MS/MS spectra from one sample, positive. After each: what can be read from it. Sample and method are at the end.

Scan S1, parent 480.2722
[88.0734, 2]
[223.0637, 4]
[281.0497, 8]
[318.2943, 2]
[337.2713, 3]
[337.2878, 2]
[338.2812, 3]
[339.2524, 100] C20H35O4+
[339.3027, 3]
[371.1041, 3]
[395.2804, 3]
[419.2567, 3]
[462.2757, 9]
[480.2728, 25] precursor
ID: The ion is C22H43NO8P+. Confidence 0.95. Elutes at 1.4 min.

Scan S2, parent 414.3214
[71.0867, 5] C5H11+
[88.0770, 10]
[89.0608, 6]
[119.0857, 5] C9H11+
[121.0650, 17] C8H9O+
[133.0868, 6]
[165.0907, 18] C10H13O2+
[209.1180, 8] C12H17O3+
[247.2054, 5]
[271.1537, 98] C14H23O5+
[291.2326, 6]
[327.1930, 3]
[397.2938, 100] C23H41O5+
[414.3189, 61] precursor
ID: Likely formula C23H40O5 ([M+NH4]+, ion C23H44NO5+). Confidence 0.99. Elutes at 1.6 min.
Possible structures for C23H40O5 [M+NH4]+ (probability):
CCCCCCC(C)(C)c1ccc(OCCOCCOCCOCCO)cc1 (0.43)
nonoxynol 4, CCCCCCCCCc1ccc(OCCOCCOCCOCCO)cc1 (0.14)
CCCCCC(C)(CC)c1ccc(OCCOCCOCCOCCO)cc1 (0.03)
none of these (0.40)

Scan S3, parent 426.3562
[60.0834, 3]
[85.0302, 19]
[135.1171, 1] C10H15+
[144.1019, 3] C7H14NO2+
[241.1456, 1]
[247.2424, 2] C18H31+
[255.1587, 1] C14H23O4+
[265.2521, 3] C18H33O+
[269.1746, 2] C15H25O4+
[283.1901, 2] C16H27O4+
[297.2071, 2] C17H29O4+
[311.2228, 2] C18H31O4+
[367.2845, 11] C22H39O4+
[426.3564, 100] precursor
ID: [M+H]+ of CAR 18:1, C25H47NO4; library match, given at the level the spectrum supports. Elutes at 1.8 min.

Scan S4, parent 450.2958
[81.0719, 1]
[85.0298, 6]
[95.0858, 1] C7H11+
[144.1068, 1]
[149.1318, 1] C11H17+
[155.0075, 1]
[173.0219, 1]
[278.2828, 40] C19H36N+
[296.2942, 22] C19H38NO+
[376.2619, 6] C19H39NO4P+
[390.2711, 2]
[391.2738, 8]
[432.2847, 23] C22H43NO5P+
[450.2939, 100] precursor
ID: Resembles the [M+H]+ spectrum of LPE O-18:2 (m/z 464.3136); the precursor differs by -CH2. That gives C22H44NO6P ([M+H]+). Treat the relationship as a lead only. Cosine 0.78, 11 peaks. Elutes at 1.9 min.

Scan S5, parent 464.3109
[81.0713, 1]
[84.0824, 2]
[95.0866, 2]
[98.9855, 2]
[142.0268, 2]
[155.0106, 5] C3H8O5P+
[173.0211, 4] C3H10O6P+
[198.0525, 2]
[292.2999, 100] C20H38N+
[310.3106, 75] C20H40NO+
[390.2761, 20] C20H41NO4P+
[421.2712, 2]
[446.3024, 58] C23H45NO5P+
[464.3112, 99] precursor
ID: The ion is C23H47NO6P+. Confidence 1.00. Elutes at 2.2 min.

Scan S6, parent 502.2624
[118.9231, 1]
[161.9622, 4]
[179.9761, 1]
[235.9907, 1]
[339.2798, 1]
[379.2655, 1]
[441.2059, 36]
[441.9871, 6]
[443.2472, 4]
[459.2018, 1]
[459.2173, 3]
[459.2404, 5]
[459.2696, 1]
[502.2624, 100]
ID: No confident match or formula. Elutes at 2.2 min.

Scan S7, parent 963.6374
[310.3031, 3]
[326.3017, 12]
[327.3035, 11] C24H39+
[341.3043, 16] C21H41O3+
[421.2642, 4]
[464.3052, 15]
[464.3321, 3]
[482.3229, 100]
[546.3445, 2]
[963.6383, 93] precursor
ID: The ion is C46H97N2O14P2+. Confidence 0.95. Elutes at 2.6 min.

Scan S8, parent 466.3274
[84.0819, 1]
[142.0263, 1]
[155.0108, 4] C3H8O5P+
[198.0523, 1]
[294.3157, 84] C20H40N+
[312.3264, 46] C20H42NO+
[392.2921, 11] C20H43NO4P+
[423.2863, 4] C21H44O6P+
[448.3174, 38] C23H47NO5P+
[466.3268, 100] precursor
ID: The ion is C23H49NO6P+. Confidence 1.00. Elutes at 2.9 min.

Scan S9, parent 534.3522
[100.1136, 3]
[119.0864, 1]
[195.0333, 4]
[216.0672, 3] C12H10NO3+
[362.3507, 2]
[393.3336, 34] C25H45O3+
[466.3127, 1]
[466.3371, 2]
[473.2934, 1]
[475.3091, 1]
[504.2829, 2]
[514.7015, 3]
[516.3410, 23] C27H51NO6P+
[534.3602, 100] precursor
ID: Fragments are those of a lysophosphatidylethanolamine. Mass fits LPE 22:2, C27H52NO7P, as [M+H]+. Elutes at 3.0 min.

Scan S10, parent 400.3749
[57.0718, 1]
[81.0705, 1]
[85.0275, 2] C4H5O2+
[85.0458, 2]
[88.0771, 6]
[97.1100, 1]
[297.3085, 1]
[311.2953, 39] C20H39O2+
[339.9708, 2]
[340.3566, 46] C22H46NO+
[341.2814, 1]
[341.6826, 2]
[382.3290, 2]
[400.3777, 100] precursor
ID: The ion is C24H50NO3+. Confidence 0.95. Elutes at 3.3 min.

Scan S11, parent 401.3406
[95.0870, 3]
[123.1173, 1]
[135.1155, 1]
[145.1020, 1]
[147.1184, 1]
[157.1010, 2]
[175.1116, 5] C12H15O+
[177.1279, 2]
[315.2697, 1]
[317.2854, 1]
[355.3361, 1]
[365.3180, 4] C27H41+
[383.3300, 47] C27H43O+
[401.3399, 100] precursor
ID: The ion is C27H45O2+. Confidence 1.00. Elutes at 3.6 min.

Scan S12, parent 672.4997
[195.0375, 15]
[227.1306, 13]
[363.2896, 4] C23H39O3+
[381.2255, 7]
[399.2402, 31] C21H35O7+
[467.3726, 26] C28H51O5+
[483.3622, 25]
[519.0139, 5]
[547.0156, 6]
[559.0720, 4]
[573.2426, 12]
[637.4652, 32] C37H65O8+
[655.4786, 6] C37H67O9+
[672.4998, 100] precursor
ID: The ion is C37H70NO9+. Likely class: Glycerolipids. Confidence 0.98. Elutes at 3.6 min.

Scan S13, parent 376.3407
[57.0725, 5]
[71.0878, 5]
[81.0712, 3]
[85.1030, 3]
[95.0866, 5] C7H11+
[97.1021, 2]
[109.1014, 3]
[123.1176, 3]
[249.2574, 2]
[267.2677, 27] C18H35O+
[285.2782, 7] C18H37O2+
[341.3045, 100] C21H41O3+
[359.3160, 47] C21H43O4+
[376.3410, 7] precursor
ID: The ion is C21H46NO4+. Confidence 1.00. Elutes at 3.6 min.

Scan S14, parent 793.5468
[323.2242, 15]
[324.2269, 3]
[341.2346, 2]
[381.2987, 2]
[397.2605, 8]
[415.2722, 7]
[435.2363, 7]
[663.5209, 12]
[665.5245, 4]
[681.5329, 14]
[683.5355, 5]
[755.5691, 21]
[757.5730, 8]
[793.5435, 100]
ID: No confident match or formula. Elutes at 3.8 min.

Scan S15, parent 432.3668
[131.0707, 4] C6H11O3+
[238.0875, 1]
[267.2679, 1]
[285.2789, 1]
[341.3046, 100] C21H41O3+
[397.3310, 4]
[415.3401, 19] C24H47O5+
[432.3682, 12] precursor
ID: Likely formula C24H46O5 ([M+NH4]+, ion C24H50NO5+). Confidence 0.99. Elutes at 4.4 min.

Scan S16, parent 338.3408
[55.0573, 3]
[57.0724, 3]
[69.0722, 5]
[81.0717, 2]
[83.0873, 4]
[95.0869, 3]
[97.1025, 4]
[121.1020, 3] C9H13+
[135.1172, 4] C10H15+
[149.1329, 4] C11H17+
[163.1480, 2] C12H19+
[303.3047, 15] C22H39+
[321.3150, 23] C22H41O+
[338.3417, 100] precursor
ID: The ion is C22H44NO+. Confidence 1.00. Elutes at 4.5 min.

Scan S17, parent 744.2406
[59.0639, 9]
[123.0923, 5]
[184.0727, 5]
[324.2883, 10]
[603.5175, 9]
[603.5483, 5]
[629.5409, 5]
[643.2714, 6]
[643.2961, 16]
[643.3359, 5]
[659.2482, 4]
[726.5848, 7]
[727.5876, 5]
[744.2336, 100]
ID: Unknown. Elutes at 4.9 min.

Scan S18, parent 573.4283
[116.9653, 1]
[142.0929, 1]
[149.0739, 9] C5H13N2OS+
[195.0356, 10]
[261.1219, 4]
[261.1374, 2]
[295.2977, 2]
[324.3272, 3]
[366.3338, 19]
[384.3204, 1]
[443.3648, 100]
[468.3926, 3]
[555.4175, 57] C31H59N2O4S+
[573.4243, 17] precursor
ID: Likely formula C31H60N2O5S ([M+H]+, ion C31H61N2O5S+). Confidence 0.95. Elutes at 5.1 min.
Possible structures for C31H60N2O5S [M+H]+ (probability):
CCCCCCCCCCCCCCCCCCCC(=O)SCCNC(=O)CCNC(=O)C(O)C(C)(C)CO (in silico) (0.21)
none of these (0.79)

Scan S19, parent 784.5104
[184.0728, 2]
[339.2959, 2]
[599.5014, 100] C39H67O4+
[704.5807, 1]
[784.5115, 47] precursor
ID: The ion is C42H75NO10P+. Confidence 0.99. Elutes at 5.1 min.

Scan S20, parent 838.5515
[337.2830, 4]
[339.2887, 100] C21H39O3+
[385.2725, 64]
[387.2841, 2]
[387.3035, 2]
[561.4968, 11]
[649.5239, 14]
[653.5550, 10] C43H73O4+
[695.4996, 20] C40H72O7P+
[780.5822, 2]
[803.5221, 22] C46H76O9P+
[820.5618, 4]
[821.5315, 69] C46H78O10P+
[838.5576, 36] precursor
ID: Ion formula probably C46H81NO10P+. Elutes at 5.1 min.

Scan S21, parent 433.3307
[71.0868, 23] C5H11+
[85.1022, 23] C6H13+
[127.1474, 15] C9H19+
[141.1637, 20] C10H21+
[149.0231, 59] C8H5O3+
[195.0382, 11]
[239.0912, 11]
[275.1628, 16] C17H23O3+
[289.1909, 24]
[293.1707, 12]
[345.3003, 15] C20H41O4+
[416.2491, 12]
[416.3740, 36]
[433.3329, 100] precursor
ID: Likely formula C27H44O4 ([M+H]+, ion C27H45O4+). Confidence 0.93. Elutes at 5.3 min.
Possible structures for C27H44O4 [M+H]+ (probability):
2-O-decyl 1-O-nonyl benzene-1,2-dicarboxylate, CCCCCCCCCCOC(=O)c1ccccc1C(=O)OCCCCCCCCC (0.07)
CC(CC(=O)OCC=CCO)C1CCC2C3CCC4CC(O)CCC4(C)C3CCC12C (0.03)
none of these (0.90)

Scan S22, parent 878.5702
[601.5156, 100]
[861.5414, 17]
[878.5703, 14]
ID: Likely formula C45H81O13P ([M+NH4]+, ion C45H85NO13P+). Likely class: Glycerophospholipids. Confidence 0.95. Elutes at 5.4 min.

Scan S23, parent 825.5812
[184.0717, 2]
[217.0215, 2]
[264.2674, 10] C18H34N+
[530.5274, 9] C36H68NO+
[548.5378, 20] C36H70NO2+
[566.5554, 3]
[640.5099, 2]
[640.5524, 3]
[642.5693, 2]
[710.5852, 100]
[728.5995, 32] C42H82NO8+
[790.5458, 3]
[808.5533, 46]
[825.5886, 5] precursor
ID: Likely formula C42H81NO11S ([M+NH4]+, ion C42H85N2O11S+). Confidence 0.92. Elutes at 5.6 min.

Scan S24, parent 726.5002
[146.9813, 2] C2H5NaO4P+
[184.0750, 1] C12H10NO+
[439.2148, 1]
[521.4521, 5]
[543.4371, 10]
[667.4266, 13] C35H65NaO8P+
[667.4775, 1]
[726.5003, 100] precursor
ID: Lipid PC 30:1 (C38H74NO8P, [M+Na]+); chains and positions are not fixed. Confidence 0.98. Elutes at 5.6 min.

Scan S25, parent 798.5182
[184.0705, 3]
[327.2887, 8] C20H39O3+
[501.4833, 2]
[507.3697, 2]
[519.5093, 2]
[613.5126, 91]
[625.5099, 5]
[625.5259, 2]
[680.5452, 3]
[681.5458, 14]
[698.5652, 2]
[699.5537, 6]
[711.4290, 2]
[798.5248, 100] precursor
ID: Likely formula C43H76NO10P ([M+H]+, ion C43H77NO10P+). Confidence 0.96. Elutes at 5.7 min.

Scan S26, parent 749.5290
[184.0750, 6]
[309.3016, 1]
[313.2762, 2]
[326.3068, 1]
[339.2818, 2]
[551.4995, 2]
[552.5181, 2]
[564.4872, 3]
[564.5325, 2]
[575.6871, 1]
[577.5198, 100] C37H69O4+
[732.5504, 3]
[749.5273, 19] precursor
ID: Likely formula C40H77O10P ([M+H]+, ion C40H78O10P+). Confidence 0.94. Elutes at 5.8 min.

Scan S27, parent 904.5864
[203.1797, 1]
[269.2260, 2]
[341.3051, 13] C21H41O3+
[583.3201, 2]
[625.5220, 3]
[627.5291, 100]
[628.5844, 2]
[628.8107, 1]
[628.9599, 2]
[629.1724, 5]
[629.3686, 2]
[629.5532, 2]
[887.5565, 17]
[904.5823, 11] precursor
ID: Fragments are those of a phosphatidylinositol. Mass fits PI 38:4, C47H83O13P, as [M+NH4]+. Elutes at 5.8 min.

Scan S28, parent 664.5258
[125.0000, 1]
[184.0737, 37] C5H15NO4P+
[285.2413, 1]
[365.2332, 1]
[467.4451, 1]
[485.4551, 1]
[549.4858, 11] C35H65O4+
[647.4783, 1]
[662.3984, 1]
[664.5239, 100] precursor
ID: ether phosphatidylcholine; PC O-28:0; C36H74NO7P; [M+H]+. Elutes at 5.9 min.

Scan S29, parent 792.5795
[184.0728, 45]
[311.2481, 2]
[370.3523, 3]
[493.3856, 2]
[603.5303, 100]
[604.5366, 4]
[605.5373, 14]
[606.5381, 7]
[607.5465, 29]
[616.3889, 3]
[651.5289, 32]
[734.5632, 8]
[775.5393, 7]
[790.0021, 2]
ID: Unassigned. Elutes at 6.0 min.

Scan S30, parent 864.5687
[184.0730, 11]
[339.2885, 2]
[587.5425, 1]
[604.5308, 2]
[679.5619, 88]
[806.5638, 100] C46H81NO8P+
[847.5629, 1]
[864.5742, 86] precursor
ID: Lipid: PS 42:6 (C48H82NO10P, [M+H]+). Elutes at 6.0 min.

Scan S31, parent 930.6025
[184.0734, 6] C5H15NO4P+
[653.5429, 100]
[736.5580, 3]
[736.5875, 13]
[736.6059, 4]
[831.5255, 4]
[831.5768, 5]
[872.6867, 3]
[872.7282, 6]
[912.6210, 3]
[913.5512, 8]
[913.5818, 9] C49H86O13P+
[913.6034, 5]
[930.6046, 42] precursor
ID: Likely formula C49H85O13P ([M+NH4]+, ion C49H89NO13P+). Likely class: Glycerophospholipids. Confidence 0.95. Elutes at 6.0 min.

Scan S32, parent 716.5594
[184.0724, 5]
[236.2377, 12] C16H30N+
[252.2676, 3]
[264.2710, 13]
[506.4906, 7] C33H64NO2+
[518.4903, 34] C34H64NO2+
[520.5081, 4] C34H66NO2+
[536.5045, 35] C34H66NO3+
[554.5195, 6]
[573.4807, 9]
[574.4863, 17]
[575.4928, 93] C33H67O7+
[601.5157, 20] C39H69O4+
[698.5557, 100] C40H76NO8+
ID: Lipid HexCer 34:1;O3 (C40H77NO9, [M+H]+); chains and positions are not fixed. Confidence 0.91. Elutes at 6.0 min.

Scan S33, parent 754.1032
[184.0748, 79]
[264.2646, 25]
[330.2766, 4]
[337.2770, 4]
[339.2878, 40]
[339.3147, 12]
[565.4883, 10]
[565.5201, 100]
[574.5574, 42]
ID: No confident match or formula. Elutes at 6.0 min.

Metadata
Species: Mus musculus
Treatment: control diet
Time: 36 weeks of age
Genotype: wild type
Strain: BKS (C57BLKS/J)
Material: sciatic nerve
Method: QTOF positive mode
Title: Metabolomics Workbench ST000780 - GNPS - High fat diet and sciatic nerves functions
Keywords: Metabolomics Workbench, ST000780, MS analysis
